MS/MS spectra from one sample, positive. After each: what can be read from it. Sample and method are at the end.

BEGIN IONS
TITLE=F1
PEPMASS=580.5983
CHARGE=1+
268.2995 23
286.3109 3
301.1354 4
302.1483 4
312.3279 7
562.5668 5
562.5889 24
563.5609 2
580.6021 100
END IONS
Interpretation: Likely formula C38H77NO2 ([M+H]+, ion C38H78NO2+). (p = 0.98). RT 8.5 min.
Peaks:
- 268.2995 C18H38N+
- 286.3109 C18H40NO+
- 562.5889 C38H76NO+ (H2O lost)
- 580.6021 precursor
Structure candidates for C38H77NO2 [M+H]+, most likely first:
- N-[(2S,3R)-3-hydroxyoctadecan-2-yl]icosanamide, CCCCCCCCCCCCCCCCCCCC(=O)NC(C)C(O)CCCCCCCCCCCCCCC (0.29)
- N-(1-hydroxyoctadecan-2-yl)icosanamide, CCCCCCCCCCCCCCCCCCCC(=O)NC(CO)CCCCCCCCCCCCCCCC (0.10)
- not listed (0.61)

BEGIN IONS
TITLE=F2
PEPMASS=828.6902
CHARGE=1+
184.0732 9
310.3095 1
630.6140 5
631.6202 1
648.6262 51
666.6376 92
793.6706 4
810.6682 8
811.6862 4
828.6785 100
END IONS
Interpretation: Likely formula C48H93NO9 ([M+H]+, ion C48H94NO9+). (p = 0.98). RT 8.0 min.
Peaks:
- 184.0732 C9H12O4+•
- 630.6140 C42H80NO2+ (C6H14O7 lost)
- 648.6262 C42H82NO3+ (C6H12O6 lost)
- 666.6376 C42H84NO4+ (C6H10O5 lost)

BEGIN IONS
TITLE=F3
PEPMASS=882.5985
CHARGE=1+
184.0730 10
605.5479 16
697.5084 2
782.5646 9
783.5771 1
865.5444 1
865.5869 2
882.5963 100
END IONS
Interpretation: Fragments are those of a phosphatidylcholine. Mass fits PC 44:10, C52H84NO8P, as [M+H]+. RT 6.3 min.
Peaks:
- 184.0730 C5H15NO4P+
- 605.5479 C39H73O4+
- 697.5084 C46H67NO4+•
- 882.5963 precursor

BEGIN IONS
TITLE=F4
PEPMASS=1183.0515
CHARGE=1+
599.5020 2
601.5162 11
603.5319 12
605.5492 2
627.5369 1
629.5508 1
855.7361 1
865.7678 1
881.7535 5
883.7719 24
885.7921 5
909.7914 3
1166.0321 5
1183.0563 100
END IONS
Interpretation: Likely formula C75H136O8 ([M+NH4]+, ion C75H140NO8+). (p = 0.94). RT 11.4 min.
Peaks:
- 881.7535 C57H101O6+
- 883.7719 C57H103O6+
- 885.7921 C57H105O6+
- 909.7914 C59H105O6+
- 1166.0321 C75H137O8+ (NH3 lost)
- 1183.0563 precursor

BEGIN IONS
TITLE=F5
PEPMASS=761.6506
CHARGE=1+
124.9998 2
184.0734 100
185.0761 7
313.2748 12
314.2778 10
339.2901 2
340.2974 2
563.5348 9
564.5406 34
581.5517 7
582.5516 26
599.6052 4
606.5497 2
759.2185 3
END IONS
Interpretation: sphingomyelin; SM 38:0;O2; C43H89N2O6P; [M+H]+. RT 7.5 min.
Peaks:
- 184.0734 C5H15NO4P+

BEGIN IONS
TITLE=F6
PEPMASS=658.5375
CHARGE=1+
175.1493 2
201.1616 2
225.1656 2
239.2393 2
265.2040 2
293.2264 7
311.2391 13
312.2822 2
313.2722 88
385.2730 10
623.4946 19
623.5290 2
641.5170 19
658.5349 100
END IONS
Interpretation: Tentative: DG 16:0_22:6 (C41H68O5, [M+NH4]+). RT 7.5 min.
Peaks:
- 293.2264 C22H29+
- 313.2722 C19H37O3+
- 385.2730 C25H37O3+
- 641.5170 C41H69O5+ (NH3 lost)
- 658.5349 precursor

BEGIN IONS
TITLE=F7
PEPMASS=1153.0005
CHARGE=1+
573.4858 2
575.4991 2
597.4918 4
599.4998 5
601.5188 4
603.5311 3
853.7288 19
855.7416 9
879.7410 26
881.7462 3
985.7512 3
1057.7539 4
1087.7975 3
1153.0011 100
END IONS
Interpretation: Likely formula C73H130O8 ([M+NH4]+, ion C73H134NO8+). (p = 0.95). RT 11.1 min.
Peaks:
- 853.7288 C55H97O6+
- 855.7416 C55H99O6+
- 879.7410 C57H99O6+
- 1153.0011 precursor

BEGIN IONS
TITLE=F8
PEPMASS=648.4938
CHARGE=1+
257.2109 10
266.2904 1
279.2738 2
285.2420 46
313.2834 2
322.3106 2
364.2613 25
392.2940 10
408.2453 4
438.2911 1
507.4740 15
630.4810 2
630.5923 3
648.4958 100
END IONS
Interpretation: Likely formula C35H70NO7P ([M+H]+, ion C35H71NO7P+). (p = 0.97). RT 6.6 min.
Peaks:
- 257.2109 C15H29O3+
- 285.2420 C17H33O3+
- 322.3106 C21H40NO+
- 364.2613 C18H39NO4P+
- 392.2940 C20H43NO4P+
- 507.4740 C33H63O3+ (C2H8NO4P lost)
- 648.4958 precursor

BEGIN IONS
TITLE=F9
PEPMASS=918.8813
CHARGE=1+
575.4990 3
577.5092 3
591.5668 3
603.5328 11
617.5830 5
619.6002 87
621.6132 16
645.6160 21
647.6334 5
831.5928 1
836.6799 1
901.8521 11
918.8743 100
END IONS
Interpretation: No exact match. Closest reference: TG 56:2 ([M+NH4]+ 932.8641), shifted by -13.9793 (+H2 -O). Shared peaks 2, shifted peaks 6. Likely C59H112O5, observed as [M+NH4]+. Reads as a carbonyl reduced to CH2. The link is tentative. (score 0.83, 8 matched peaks). RT 11.5 min.
Peaks:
- 591.5668 C39H75O3+
- 617.5830 C41H77O3+
- 619.6002 C41H79O3+
- 645.6160 C43H81O3+
- 918.8743 precursor

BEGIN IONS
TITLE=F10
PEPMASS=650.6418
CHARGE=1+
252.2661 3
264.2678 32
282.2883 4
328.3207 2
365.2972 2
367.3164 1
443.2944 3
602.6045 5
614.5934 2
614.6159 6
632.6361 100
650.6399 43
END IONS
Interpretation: Likely formula C42H83NO3 ([M+H]+, ion C42H84NO3+). (p = 0.98). RT 9.0 min.
Peaks:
- 264.2678 C18H34N+
- 632.6361 C42H82NO2+ (H2O lost)
- 650.6399 precursor

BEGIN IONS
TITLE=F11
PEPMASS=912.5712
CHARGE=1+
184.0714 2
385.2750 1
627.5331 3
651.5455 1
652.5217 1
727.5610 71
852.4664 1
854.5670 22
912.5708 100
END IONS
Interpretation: Level 3: PS 46:10 | C52H82NO10P | [M+H]+. RT 5.9 min.
Peaks:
- 627.5331 C41H71O4+
- 854.5670 C50H81NO8P+ (C2H2O2 lost)
- 912.5708 precursor

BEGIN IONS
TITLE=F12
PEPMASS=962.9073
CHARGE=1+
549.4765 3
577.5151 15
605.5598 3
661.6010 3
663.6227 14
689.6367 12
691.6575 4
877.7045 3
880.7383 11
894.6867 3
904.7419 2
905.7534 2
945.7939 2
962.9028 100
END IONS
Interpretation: Formula only (level 4): ion C61H120NO6+; adduct uncertain. RT 11.6 min.
Peaks:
- 549.4765 C34H63NO4+•
- 577.5151 C37H69O4+
- 661.6010 C42H79NO4+•
- 691.6575 C45H87O4+
- 962.9028 precursor

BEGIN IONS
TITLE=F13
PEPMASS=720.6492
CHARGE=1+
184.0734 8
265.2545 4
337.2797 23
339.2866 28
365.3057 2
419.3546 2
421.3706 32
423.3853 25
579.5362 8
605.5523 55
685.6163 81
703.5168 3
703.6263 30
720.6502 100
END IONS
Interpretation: The ion is best explained as C45H86NO5+. RT 9.0 min.
Peaks:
- 184.0734 C9H12O4+•
- 579.5362 C37H71O4+ (C8H15NO lost)
- 703.6263 C45H83O5+ (NH3 lost)
- 720.6502 precursor

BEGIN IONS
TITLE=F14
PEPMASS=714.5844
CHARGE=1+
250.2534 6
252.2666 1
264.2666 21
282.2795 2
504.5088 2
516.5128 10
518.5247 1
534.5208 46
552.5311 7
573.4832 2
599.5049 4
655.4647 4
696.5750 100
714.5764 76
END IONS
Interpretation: Tentative: HexCer 18:1;O2/17:0 (C41H79NO8, [M+H]+). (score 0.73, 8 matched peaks). RT 6.5 min.
Peaks:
- 264.2666 C18H34N+
- 282.2795 C18H36NO+
- 516.5128 C35H66NO+ (C6H14O7 lost)
- 534.5208 C35H68NO2+ (C6H12O6 lost)
- 696.5750 C41H78NO7+ (H2O lost)

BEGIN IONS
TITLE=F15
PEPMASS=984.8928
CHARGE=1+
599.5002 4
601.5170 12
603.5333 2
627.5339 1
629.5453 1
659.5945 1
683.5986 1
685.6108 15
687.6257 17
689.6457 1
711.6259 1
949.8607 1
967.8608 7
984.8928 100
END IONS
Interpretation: The ion is C63H118NO6+. (p = 1.00). RT 11.2 min.
Peaks:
- 599.5002 C39H67O4+
- 601.5170 C39H69O4+
- 603.5333 C39H71O4+
- 627.5339 C41H71O4+
- 659.5945 C43H79O4+
- 683.5986 C45H79O4+
- 685.6108 C45H81O4+
- 687.6257 C45H83O4+
- 689.6457 C45H85O4+
- 984.8928 precursor

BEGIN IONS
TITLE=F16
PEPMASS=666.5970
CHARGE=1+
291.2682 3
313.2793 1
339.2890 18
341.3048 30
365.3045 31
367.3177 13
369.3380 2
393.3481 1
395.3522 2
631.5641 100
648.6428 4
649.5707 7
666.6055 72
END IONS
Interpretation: Likely formula C41H76O5 ([M+NH4]+, ion C41H80NO5+). (p = 0.99). RT 8.5 min.
Peaks:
- 339.2890 C21H39O3+
- 341.3048 C21H41O3+
- 365.3045 C23H41O3+
- 631.5641 C41H75O4+ (H2O + NH3 lost)
- 666.6055 precursor

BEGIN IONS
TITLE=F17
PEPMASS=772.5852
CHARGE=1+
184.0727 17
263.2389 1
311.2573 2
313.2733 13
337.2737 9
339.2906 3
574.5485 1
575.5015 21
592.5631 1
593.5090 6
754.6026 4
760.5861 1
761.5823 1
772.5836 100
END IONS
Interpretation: Formula only (level 4): ion C43H83NO8P+; adduct uncertain. RT 6.7 min.
Peaks:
- 184.0727 C5H15NO4P+
- 311.2573 C19H35O3+
- 313.2733 C19H37O3+
- 337.2737 C21H37O3+
- 339.2906 C21H39O3+
- 575.5015 C37H67O4+ (C6H16NO4P lost)
- 592.5631 C38H74NO3+ (C5H9O5P lost)
- 772.5836 precursor

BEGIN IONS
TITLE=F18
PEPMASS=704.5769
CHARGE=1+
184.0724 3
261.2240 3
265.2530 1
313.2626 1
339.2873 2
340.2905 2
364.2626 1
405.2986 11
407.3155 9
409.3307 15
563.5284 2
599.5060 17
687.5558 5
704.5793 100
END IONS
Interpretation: The ion is C43H78NO6+. Likely class: Glycerolipids. (p = 0.99). RT 8.3 min.
Peaks:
- 184.0724 C9H12O4+•
- 265.2530 C18H33O+
- 339.2873 C21H39O3+
- 364.2626 C25H34NO+
- 405.2986 C25H41O4+
- 407.3155 C25H43O4+
- 409.3307 C25H45O4+
- 687.5558 C43H75O6+ (NH3 lost)
- 704.5793 precursor

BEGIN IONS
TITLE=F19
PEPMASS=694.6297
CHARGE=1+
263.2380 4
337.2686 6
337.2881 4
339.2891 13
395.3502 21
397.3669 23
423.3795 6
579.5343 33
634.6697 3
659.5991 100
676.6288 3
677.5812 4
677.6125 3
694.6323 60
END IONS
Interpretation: Fragments are those of a diacylglycerol. Mass fits DG 40:2, C43H80O5, as [M+NH4]+. RT 9.0 min.
Peaks:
- 339.2891 C21H39O3+
- 395.3502 C25H47O3+
- 397.3669 C25H49O3+
- 579.5343 C37H71O4+ (C6H13NO lost)
- 659.5991 C43H79O4+ (H2O + NH3 lost)
- 694.6323 precursor

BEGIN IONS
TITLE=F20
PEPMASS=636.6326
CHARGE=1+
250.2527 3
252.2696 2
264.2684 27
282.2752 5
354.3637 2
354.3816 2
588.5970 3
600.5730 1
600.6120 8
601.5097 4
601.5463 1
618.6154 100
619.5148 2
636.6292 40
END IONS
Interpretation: Likely formula C41H81NO3 ([M+H]+, ion C41H82NO3+). (p = 0.99). RT 8.2 min.
Peaks:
- 264.2684 C18H34N+
- 618.6154 C41H80NO2+ (H2O lost)
- 636.6292 precursor

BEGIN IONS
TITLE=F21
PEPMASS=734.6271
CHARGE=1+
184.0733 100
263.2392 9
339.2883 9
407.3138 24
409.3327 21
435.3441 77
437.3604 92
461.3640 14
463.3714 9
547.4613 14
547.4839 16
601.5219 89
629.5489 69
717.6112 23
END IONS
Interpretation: Precursor ion composition C45H84NO6+; no structure assigned. RT 9.0 min.
Peaks:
- 184.0733 C9H12O4+•
- 339.2883 C21H39O3+
- 407.3138 C25H43O4+
- 409.3327 C25H45O4+
- 435.3441 C27H47O4+
- 437.3604 C27H49O4+
- 461.3640 C29H49O4+
- 547.4613 C34H61NO4+•
- 629.5489 C41H73O4+ (C4H11NO2 lost)

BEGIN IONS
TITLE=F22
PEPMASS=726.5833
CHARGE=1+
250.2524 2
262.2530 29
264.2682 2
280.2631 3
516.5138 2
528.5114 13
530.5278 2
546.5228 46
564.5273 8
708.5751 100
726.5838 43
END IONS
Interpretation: Likely formula C42H79NO8 ([M+H]+, ion C42H80NO8+). (p = 0.99). RT 6.4 min.
Peaks:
- 262.2530 C18H32N+
- 528.5114 C36H66NO+ (C6H14O7 lost)
- 546.5228 C36H68NO2+ (C6H12O6 lost)
- 708.5751 C42H78NO7+ (H2O lost)
- 726.5838 precursor

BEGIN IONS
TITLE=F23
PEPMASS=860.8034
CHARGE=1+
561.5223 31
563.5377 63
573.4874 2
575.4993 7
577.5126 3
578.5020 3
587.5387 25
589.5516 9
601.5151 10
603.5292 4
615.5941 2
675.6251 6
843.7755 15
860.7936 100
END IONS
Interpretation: Tentative: TG O-52:3 (C55H102O5, [M+NH4]+). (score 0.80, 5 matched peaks). RT 10.8 min.
Peaks:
- 561.5223 C37H69O3+
- 563.5377 C37H71O3+
- 575.4993 C37H67O4+
- 587.5387 C39H71O3+

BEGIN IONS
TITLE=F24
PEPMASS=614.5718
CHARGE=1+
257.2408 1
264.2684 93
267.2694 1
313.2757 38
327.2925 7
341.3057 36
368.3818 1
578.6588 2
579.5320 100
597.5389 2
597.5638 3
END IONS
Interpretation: The ion is C37H76NO5+. (p = 1.00). RT 8.4 min.
Peaks:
- 264.2684 C18H34N+
- 313.2757 C22H35N+•
- 341.3057 C21H41O3+
- 579.5320 C37H71O4+ (H2O + NH3 lost)

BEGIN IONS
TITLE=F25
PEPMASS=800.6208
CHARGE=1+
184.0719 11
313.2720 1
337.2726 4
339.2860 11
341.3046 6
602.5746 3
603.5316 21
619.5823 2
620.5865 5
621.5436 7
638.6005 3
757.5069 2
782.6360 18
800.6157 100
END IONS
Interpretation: Lipid: MGDG 36:2 (C45H82O10, [M+NH4]+). RT 7.3 min.
Peaks:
- 313.2720 C19H37O3+
- 337.2726 C21H37O3+
- 341.3046 C21H41O3+
- 602.5746 C36H76NO5+ (C9H10O5 lost)
- 603.5316 C39H71O4+ (C6H15NO6 lost)
- 619.5823 C44H75O+ (CH11NO9 lost)
- 620.5865 C44H76O+•
- 621.5436 C39H73O5+ (C6H13NO5 lost)
- 638.6005 C44H78O2+•
- 800.6157 precursor

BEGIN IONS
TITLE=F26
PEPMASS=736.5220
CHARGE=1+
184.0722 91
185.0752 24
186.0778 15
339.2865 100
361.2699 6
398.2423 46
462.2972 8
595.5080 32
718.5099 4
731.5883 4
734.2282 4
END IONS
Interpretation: Level 4: C42H75NO7P+. RT 6.6 min.
Peaks:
- 184.0722 C5H15NO4P+
- 462.2972 C23H45NO6P+
- 595.5080 C40H67O3+ (C2H8NO4P lost)

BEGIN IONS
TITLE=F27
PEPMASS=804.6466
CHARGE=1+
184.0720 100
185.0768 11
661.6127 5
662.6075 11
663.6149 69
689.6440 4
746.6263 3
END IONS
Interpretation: Fragments are those of a phosphatidylcholine. Mass fits PC 37:0, C45H90NO8P, as [M+H]+. RT 8.4 min.
Peaks:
- 184.0720 C5H15NO4P+
- 661.6127 C43H81O4+ (C2H10NO4P lost)
- 662.6075 C42H80NO4+ (C3H11O4P lost)

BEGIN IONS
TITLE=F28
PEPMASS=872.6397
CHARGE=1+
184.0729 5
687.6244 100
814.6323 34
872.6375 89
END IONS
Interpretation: Likely formula C48H90NO10P ([M+H]+, ion C48H91NO10P+). Likely class: Glycerophospholipids. (p = 1.00). RT 7.6 min.
Peaks:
- 184.0729 C5H15NO4P+
- 687.6244 C45H83O4+ (C3H8NO6P lost)
- 814.6323 C46H89NO8P+ (C2H2O2 lost)
- 872.6375 precursor

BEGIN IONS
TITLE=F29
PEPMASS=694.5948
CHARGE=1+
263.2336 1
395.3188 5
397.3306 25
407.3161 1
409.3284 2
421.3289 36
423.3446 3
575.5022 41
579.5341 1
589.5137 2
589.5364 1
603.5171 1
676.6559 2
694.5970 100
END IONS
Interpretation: Likely formula C42H76O6 ([M+NH4]+, ion C42H80NO6+). Likely class: Glycerolipids. (p = 0.97). RT 8.7 min.
Peaks:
- 397.3306 C24H45O4+
- 409.3284 C25H45O4+
- 421.3289 C26H45O4+
- 423.3446 C26H47O4+
- 575.5022 C37H67O4+ (C5H13NO2 lost)
- 694.5970 precursor

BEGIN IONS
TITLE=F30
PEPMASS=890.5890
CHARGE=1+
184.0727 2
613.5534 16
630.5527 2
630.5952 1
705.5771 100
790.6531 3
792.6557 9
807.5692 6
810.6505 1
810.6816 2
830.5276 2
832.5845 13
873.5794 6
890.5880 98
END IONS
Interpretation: Fragments are those of a phosphatidylserine. Mass fits PS 44:7, C50H84NO10P, as [M+H]+. Sum composition; the individual chains are not resolved. RT 6.3 min.
Peaks:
- 613.5534 C41H73O3+
- 832.5845 C48H83NO8P+ (C2H2O2 lost)
- 890.5880 precursor

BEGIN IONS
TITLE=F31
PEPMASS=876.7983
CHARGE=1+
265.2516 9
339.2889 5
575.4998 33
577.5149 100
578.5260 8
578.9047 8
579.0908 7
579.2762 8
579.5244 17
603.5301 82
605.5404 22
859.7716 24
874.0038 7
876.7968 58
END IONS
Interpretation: The ion is C55H106NO6+. (p = 0.99). RT 10.6 min.
Peaks:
- 265.2516 C18H33O+
- 339.2889 C21H39O3+
- 575.4998 C37H67O4+
- 577.5149 C37H69O4+
- 605.5404 C38H71NO4+•
- 859.7716 C55H103O6+ (NH3 lost)
- 876.7968 precursor

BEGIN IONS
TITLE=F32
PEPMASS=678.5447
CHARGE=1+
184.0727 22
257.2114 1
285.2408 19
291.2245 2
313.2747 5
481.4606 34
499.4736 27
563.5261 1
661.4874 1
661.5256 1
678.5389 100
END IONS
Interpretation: [M+H]+ of PC O-29:0, C37H76NO7P (rule-based lipid annotation). RT 6.3 min.
Peaks:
- 184.0727 C5H15NO4P+
- 285.2408 C17H33O3+
- 313.2747 C19H37O3+
- 481.4606 C31H61O3+ (C6H16NO4P lost)
- 678.5389 precursor

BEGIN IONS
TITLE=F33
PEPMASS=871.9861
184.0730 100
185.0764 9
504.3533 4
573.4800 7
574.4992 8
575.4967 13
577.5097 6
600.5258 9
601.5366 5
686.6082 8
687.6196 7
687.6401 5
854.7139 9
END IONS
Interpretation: Not annotated. RT 10.4 min.

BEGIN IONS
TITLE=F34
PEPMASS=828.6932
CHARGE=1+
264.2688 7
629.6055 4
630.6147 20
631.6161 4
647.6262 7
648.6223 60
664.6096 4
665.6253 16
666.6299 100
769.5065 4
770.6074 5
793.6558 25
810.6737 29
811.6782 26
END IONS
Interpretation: Likely formula C48H93NO9 ([M+H]+, ion C48H94NO9+). (p = 0.93). RT 7.5 min.
Peaks:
- 264.2688 C18H34N+
- 629.6055 C39H81O5+ (C9H13NO4 lost)
- 630.6147 C42H80NO2+ (C6H14O7 lost)
- 648.6223 C46H80O+•
- 665.6253 C46H81O2+ (C2H13NO7 lost)
- 666.6299 C46H82O2+•
- 793.6558 C48H89O8+ (H2O + NH3 lost)

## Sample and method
Organism or sample type: Mus musculus
Study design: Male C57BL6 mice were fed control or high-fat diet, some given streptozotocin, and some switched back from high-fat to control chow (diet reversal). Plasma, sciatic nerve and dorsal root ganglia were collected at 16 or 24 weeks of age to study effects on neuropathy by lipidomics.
Time: 16 weeks of age
Strain: C57BL/6
Material: sciatic nerve
Treatment: high-fat diet plus streptozotocin
Data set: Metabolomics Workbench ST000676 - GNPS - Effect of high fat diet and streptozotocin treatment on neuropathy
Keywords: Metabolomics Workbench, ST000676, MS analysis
